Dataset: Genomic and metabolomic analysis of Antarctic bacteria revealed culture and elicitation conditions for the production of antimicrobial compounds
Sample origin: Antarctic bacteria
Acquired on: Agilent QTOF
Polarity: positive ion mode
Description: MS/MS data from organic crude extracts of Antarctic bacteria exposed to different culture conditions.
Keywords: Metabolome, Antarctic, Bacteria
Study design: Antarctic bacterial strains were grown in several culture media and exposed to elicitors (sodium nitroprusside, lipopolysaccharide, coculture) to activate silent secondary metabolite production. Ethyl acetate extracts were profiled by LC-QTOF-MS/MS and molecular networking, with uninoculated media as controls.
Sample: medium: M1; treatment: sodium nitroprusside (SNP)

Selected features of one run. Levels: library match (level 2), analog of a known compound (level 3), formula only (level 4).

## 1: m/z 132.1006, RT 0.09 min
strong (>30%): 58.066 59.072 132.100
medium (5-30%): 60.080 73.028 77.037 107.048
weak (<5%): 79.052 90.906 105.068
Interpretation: Ion C6H14NO2+, likely [M+H]+ of C6H13NO2; structure open. Estimated probability 0.90.
Chance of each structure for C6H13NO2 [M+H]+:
Beta-alanine betaine, C[N+](C)(C)CCC(=O)[O-] (56%)
none of these (44%)

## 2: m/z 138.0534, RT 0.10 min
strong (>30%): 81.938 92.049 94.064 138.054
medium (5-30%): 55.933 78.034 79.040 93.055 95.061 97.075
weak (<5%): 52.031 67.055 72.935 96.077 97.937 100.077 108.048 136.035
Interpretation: Composition C7H8NO2+; not identified further. Likely class: Pyridines and derivatives. Estimated probability 1.00.

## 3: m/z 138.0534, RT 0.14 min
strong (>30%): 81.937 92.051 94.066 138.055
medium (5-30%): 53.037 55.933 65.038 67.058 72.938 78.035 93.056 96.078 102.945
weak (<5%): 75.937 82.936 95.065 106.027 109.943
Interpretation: Composition C7H8NO2+; not identified further. Likely class: Pyridines and derivatives. Estimated probability 1.00.

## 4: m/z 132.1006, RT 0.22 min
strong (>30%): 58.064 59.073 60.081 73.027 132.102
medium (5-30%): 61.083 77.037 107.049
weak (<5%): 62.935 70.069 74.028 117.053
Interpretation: Ion C6H14NO2+, likely [M+H]+ of C6H13NO2; structure open. Estimated probability 0.90.
Chance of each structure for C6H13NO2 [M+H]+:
Beta-alanine betaine, C[N+](C)(C)CCC(=O)[O-] (56%)
none of these (44%)

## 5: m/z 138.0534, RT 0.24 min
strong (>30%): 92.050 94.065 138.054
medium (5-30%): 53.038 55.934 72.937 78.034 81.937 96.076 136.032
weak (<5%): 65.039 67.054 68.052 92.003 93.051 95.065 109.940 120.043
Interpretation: Composition C7H8NO2+; not identified further. Likely class: Pyridines and derivatives. Estimated probability 1.00.

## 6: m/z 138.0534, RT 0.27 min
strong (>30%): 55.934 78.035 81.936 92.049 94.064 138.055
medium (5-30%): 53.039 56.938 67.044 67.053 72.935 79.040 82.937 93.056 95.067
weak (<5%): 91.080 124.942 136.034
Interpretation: Composition C7H8NO2+; not identified further. Likely class: Pyridines and derivatives. Estimated probability 1.00.

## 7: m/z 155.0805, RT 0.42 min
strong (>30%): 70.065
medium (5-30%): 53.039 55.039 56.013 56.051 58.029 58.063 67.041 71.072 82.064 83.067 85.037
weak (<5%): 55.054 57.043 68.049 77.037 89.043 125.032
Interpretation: Ion C7H11N2O2+, likely [M+H]+ of C7H10N2O2; structure open. Likely class: Carboxylic acids and derivatives. Estimated probability 0.97.
Chance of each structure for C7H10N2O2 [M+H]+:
Cyclo-prolylglycine, O=C1NCC(=O)N2CCCC12 (37%)
3-prop-2-enylpiperazine-2,5-dione, C=CCC1NC(=O)CNC1=O (15%)
3-propan-2-ylidenepiperazine-2,5-dione, CC(C)=C1NC(=O)CNC1=O (6%)
6,7,8,8a-tetrahydro-4H-pyrrolo[1,2-a]pyrazine-1,3-dione, O=C1CN2CCCC2C(=O)N1 (3%)
none of these (39%)

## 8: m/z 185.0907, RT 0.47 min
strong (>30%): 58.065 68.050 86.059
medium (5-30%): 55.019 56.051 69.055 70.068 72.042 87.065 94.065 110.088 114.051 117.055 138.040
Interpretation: Ion C8H13N2O3+, likely [M+H]+ of C8H12N2O3; structure open. Estimated probability 0.91.
Chance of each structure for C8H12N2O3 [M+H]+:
S,R,R-cyclo(Ala, OHPro), CC1N=C(O)C2CC(O)CN2C1=O (20%)
none of these (80%)

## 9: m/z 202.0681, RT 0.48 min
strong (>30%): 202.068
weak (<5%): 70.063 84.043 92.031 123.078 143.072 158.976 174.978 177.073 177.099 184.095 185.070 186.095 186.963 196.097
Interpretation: Unknown.

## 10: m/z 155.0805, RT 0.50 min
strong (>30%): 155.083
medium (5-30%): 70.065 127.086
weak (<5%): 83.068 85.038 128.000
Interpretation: Ion C7H11N2O2+, likely [M+H]+ of C7H10N2O2; structure open. Likely class: Carboxylic acids and derivatives. Estimated probability 0.92.
Chance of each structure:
Cyclo-prolylglycine, O=C1NCC(=O)N2CCCC12 as [M+H]+ (37%)
Glycyl-L-proline, NCC(=O)N1CCCC1C(=O)O as [M+H-H2O]+ (4%)
3-prop-2-enylpiperazine-2,5-dione, C=CCC1NC(=O)CNC1=O as [M+H]+ (4%)
none of these (55%)

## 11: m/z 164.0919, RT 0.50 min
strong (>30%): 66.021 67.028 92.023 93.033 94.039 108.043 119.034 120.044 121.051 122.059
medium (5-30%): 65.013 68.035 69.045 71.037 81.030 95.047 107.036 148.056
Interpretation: Formula C7H9N5, ion [M+H]+. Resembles 6-dimethylaminopurine (CN(C)c1ncnc2[nH]cnc12) but not peak for peak; possibly an isomer. Class: Organoheterocyclic compounds > Imidazopyrimidines.

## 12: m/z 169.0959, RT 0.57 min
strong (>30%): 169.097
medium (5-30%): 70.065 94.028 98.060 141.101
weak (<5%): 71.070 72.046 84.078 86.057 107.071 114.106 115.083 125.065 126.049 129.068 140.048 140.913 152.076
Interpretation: Ion C8H13N2O2+, likely [M+H]+ of C8H12N2O2; structure open. Estimated probability 0.92.
Chance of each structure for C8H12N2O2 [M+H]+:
Cyclo(-Ala-Pro), CC1N=C(O)C2CCCN2C1=O (26%)
none of these (74%)

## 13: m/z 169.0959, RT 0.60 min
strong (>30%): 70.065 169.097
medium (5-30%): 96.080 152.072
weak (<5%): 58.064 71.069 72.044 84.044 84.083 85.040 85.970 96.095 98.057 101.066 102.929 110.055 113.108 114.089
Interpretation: Ion C8H13N2O2+, likely [M+H]+ of C8H12N2O2; structure open. Estimated probability 0.98.
Chance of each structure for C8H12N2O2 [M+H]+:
Cyclo(-Ala-Pro), CC1N=C(O)C2CCCN2C1=O (22%)
none of these (78%)

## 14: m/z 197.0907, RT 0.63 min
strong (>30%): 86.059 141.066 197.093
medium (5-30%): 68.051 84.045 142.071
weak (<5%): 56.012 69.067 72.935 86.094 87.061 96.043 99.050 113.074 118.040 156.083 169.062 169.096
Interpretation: Composition C9H13N2O3+; not identified further. Estimated probability 0.99.
Chance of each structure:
CC=C1NC(=O)C2CC(O)CN2C1=O as [M+H]+ (in silico) (11%)
O=C1NC(CCO)C(=O)N2CC(O)CC12 as [M+H-H2O]+ (5%)
none of these (84%)

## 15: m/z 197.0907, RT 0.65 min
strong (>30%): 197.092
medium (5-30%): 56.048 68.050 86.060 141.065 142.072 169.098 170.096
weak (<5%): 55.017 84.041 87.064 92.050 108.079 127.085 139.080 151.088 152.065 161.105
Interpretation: Composition C9H13N2O3+; not identified further. Estimated probability 0.99.
Chance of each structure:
CC=C1NC(=O)C2CC(O)CN2C1=O as [M+H]+ (in silico) (11%)
O=C1NC(CCO)C(=O)N2CC(O)CC12 as [M+H-H2O]+ (5%)
none of these (84%)

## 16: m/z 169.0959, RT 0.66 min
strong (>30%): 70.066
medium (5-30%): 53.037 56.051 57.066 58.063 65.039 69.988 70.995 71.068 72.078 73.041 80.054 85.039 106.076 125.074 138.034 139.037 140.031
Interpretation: Ion C8H13N2O2+, likely [M+H]+ of C8H12N2O2; structure open. Estimated probability 0.93.

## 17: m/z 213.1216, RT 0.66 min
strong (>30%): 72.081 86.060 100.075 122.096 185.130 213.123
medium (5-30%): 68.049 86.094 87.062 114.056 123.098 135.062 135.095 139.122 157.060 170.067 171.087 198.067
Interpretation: Ion C10H17N2O3+, likely [M+H]+ of C10H16N2O3; structure open. Likely class: Carboxylic acids and derivatives. Estimated probability 0.96.
Chance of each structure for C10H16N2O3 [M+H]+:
CC(C)C1NC(=O)C2CC(O)CN2C1=O (48%)
CC(C)C1NC(=O)C2C(O)CCN2C1=O (6%)
none of these (46%)

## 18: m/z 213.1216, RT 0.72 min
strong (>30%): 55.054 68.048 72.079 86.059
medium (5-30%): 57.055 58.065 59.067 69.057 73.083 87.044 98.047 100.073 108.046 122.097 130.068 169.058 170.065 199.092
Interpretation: Ion C10H17N2O3+, likely [M+H]+ of C10H16N2O3; structure open. Likely class: Carboxylic acids and derivatives. Estimated probability 0.96.
Chance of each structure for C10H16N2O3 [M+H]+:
CC(C)C1NC(=O)C2CC(O)CN2C1=O (49%)
CC(C)C1NC(=O)C2C(O)CCN2C1=O (10%)
none of these (41%)

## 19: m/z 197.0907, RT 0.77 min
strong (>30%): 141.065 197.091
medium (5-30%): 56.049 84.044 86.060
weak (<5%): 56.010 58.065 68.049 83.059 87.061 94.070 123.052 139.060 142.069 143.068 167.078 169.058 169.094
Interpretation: Composition C9H13N2O3+; not identified further. Estimated probability 0.99.
Chance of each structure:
CC=C1NC(=O)C2CC(O)CN2C1=O as [M+H]+ (in silico) (11%)
O=C1NC(CCO)C(=O)N2CC(O)CC12 as [M+H-H2O]+ (5%)
none of these (84%)

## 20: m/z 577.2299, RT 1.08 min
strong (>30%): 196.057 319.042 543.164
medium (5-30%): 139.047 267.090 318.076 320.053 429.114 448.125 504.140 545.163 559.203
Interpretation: Formula only (level 4): C32H33FN2O7, [M+H]+.

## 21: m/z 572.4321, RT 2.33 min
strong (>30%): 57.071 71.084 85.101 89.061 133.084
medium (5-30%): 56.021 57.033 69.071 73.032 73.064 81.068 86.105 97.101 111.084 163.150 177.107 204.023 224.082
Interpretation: Ion C28H62NO10+, likely [M+NH4]+ of C28H58O10; structure open. Likely class: Organooxygen compounds. Estimated probability 0.95.
Chance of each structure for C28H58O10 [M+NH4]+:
CCCCCCCCCCOCCOCCOCCOCCOCCOCCOCCOCCOCCO (53%)
CC(C)CCCCCCCOCCOCCOCCOCCOCCOCCOCCOCCOCCO (4%)
none of these (43%)

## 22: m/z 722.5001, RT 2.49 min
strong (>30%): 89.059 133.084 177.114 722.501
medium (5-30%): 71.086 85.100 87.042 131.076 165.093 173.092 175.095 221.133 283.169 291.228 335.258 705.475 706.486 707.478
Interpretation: Composition C37H72NO12+; not identified further. Estimated probability 0.96.

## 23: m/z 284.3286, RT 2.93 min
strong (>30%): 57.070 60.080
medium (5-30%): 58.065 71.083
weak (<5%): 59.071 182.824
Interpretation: Ion C19H42N+, likely [M]+ of C19H42N; structure open. Likely class: Organonitrogen compounds. Estimated probability 0.99.
Chance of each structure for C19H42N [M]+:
cetrimonium, CCCCCCCCCCCCCCCC[N+](C)(C)C (17%)
none of these (83%)

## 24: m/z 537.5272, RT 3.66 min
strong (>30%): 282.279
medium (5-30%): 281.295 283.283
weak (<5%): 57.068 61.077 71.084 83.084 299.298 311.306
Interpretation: Composition C34H69N2O2+; not identified further. Estimated probability 1.00.

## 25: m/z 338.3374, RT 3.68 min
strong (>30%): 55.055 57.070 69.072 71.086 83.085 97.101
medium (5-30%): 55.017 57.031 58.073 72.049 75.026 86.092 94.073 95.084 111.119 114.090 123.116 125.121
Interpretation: Composition C22H44NO+; not identified further. Likely class: Fatty Acyls. Estimated probability 1.00.

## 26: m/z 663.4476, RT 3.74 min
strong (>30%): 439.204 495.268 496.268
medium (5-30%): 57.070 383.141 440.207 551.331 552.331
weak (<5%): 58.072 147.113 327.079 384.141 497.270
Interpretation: Level 3: C42H63O4P | [M+H]+ | Tris(2,4-di-tert-butylphenyl)phosphate or isomer | CC(C)(C)c1ccc(OP(=O)(Oc2ccc(C(C)(C)C)cc2C(C)(C)C)Oc2ccc(C(C)(C)C)cc2C(C)(C)C)c(C(C)(C)C)c1. Class: Organic phosphoric acids and derivatives.

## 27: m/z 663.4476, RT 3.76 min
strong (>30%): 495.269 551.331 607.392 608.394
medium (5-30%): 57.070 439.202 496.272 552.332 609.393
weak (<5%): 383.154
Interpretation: Level 2: Tris(2,4-di-tert-butylphenyl)phosphate | C42H63O4P | [M+H]+ | CC(C)(C)c1ccc(OP(=O)(Oc2ccc(C(C)(C)C)cc2C(C)(C)C)Oc2ccc(C(C)(C)C)cc2C(C)(C)C)c(C(C)(C)C)c1. Class: Organic acids and derivatives / Organic phosphoric acids and derivatives.

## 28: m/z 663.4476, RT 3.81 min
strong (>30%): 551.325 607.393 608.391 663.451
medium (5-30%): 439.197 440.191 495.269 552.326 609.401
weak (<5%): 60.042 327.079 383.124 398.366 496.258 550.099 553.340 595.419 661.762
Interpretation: C42H63O4P, [M+H]+: Tris(2,4-di-tert-butylphenyl)phosphate or an isomer (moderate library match). CC(C)(C)c1ccc(OP(=O)(Oc2ccc(C(C)(C)C)cc2C(C)(C)C)Oc2ccc(C(C)(C)C)cc2C(C)(C)C)c(C(C)(C)C)c1. Belongs to Organic acids and derivatives / Organic phosphoric acids and derivatives.

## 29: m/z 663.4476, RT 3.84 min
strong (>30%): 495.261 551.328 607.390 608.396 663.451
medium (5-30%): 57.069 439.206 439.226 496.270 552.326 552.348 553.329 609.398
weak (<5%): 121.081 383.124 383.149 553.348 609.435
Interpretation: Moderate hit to Tris(2,4-di-tert-butylphenyl)phosphate, CC(C)(C)c1ccc(OP(=O)(Oc2ccc(C(C)(C)C)cc2C(C)(C)C)Oc2ccc(C(C)(C)C)cc2C(C)(C)C)c(C(C)(C)C)c1; C42H63O4P as [M+H]+. The formula is firmer than the structure. Class: Organic phosphoric acids and derivatives.

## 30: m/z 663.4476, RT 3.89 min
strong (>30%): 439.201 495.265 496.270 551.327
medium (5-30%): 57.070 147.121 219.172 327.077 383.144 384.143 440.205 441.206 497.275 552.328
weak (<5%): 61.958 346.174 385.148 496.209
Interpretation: Tentative: Tris(2,4-di-tert-butylphenyl)phosphate (C42H63O4P, [M+H]+), CC(C)(C)c1ccc(OP(=O)(Oc2ccc(C(C)(C)C)cc2C(C)(C)C)Oc2ccc(C(C)(C)C)cc2C(C)(C)C)c(C(C)(C)C)c1, or a close isomer. Class: Organic acids and derivatives > Organic phosphoric acids and derivatives.

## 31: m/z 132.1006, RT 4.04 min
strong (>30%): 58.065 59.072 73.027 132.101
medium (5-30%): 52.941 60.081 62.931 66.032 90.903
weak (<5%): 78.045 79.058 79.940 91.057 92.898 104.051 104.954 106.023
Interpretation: Composition C6H14NO2+; not identified further. Likely class: Organonitrogen compounds. Estimated probability 1.00.
Chance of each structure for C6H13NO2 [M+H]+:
Beta-alanine betaine, C[N+](C)(C)CCC(=O)[O-] (51%)
none of these (49%)

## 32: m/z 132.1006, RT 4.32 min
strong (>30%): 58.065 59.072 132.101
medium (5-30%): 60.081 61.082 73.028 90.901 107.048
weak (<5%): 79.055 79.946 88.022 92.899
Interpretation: Composition C6H14NO2+; not identified further. Likely class: Organonitrogen compounds. Estimated probability 1.00.
Chance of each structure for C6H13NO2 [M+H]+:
Beta-alanine betaine, C[N+](C)(C)CCC(=O)[O-] (52%)
none of these (48%)
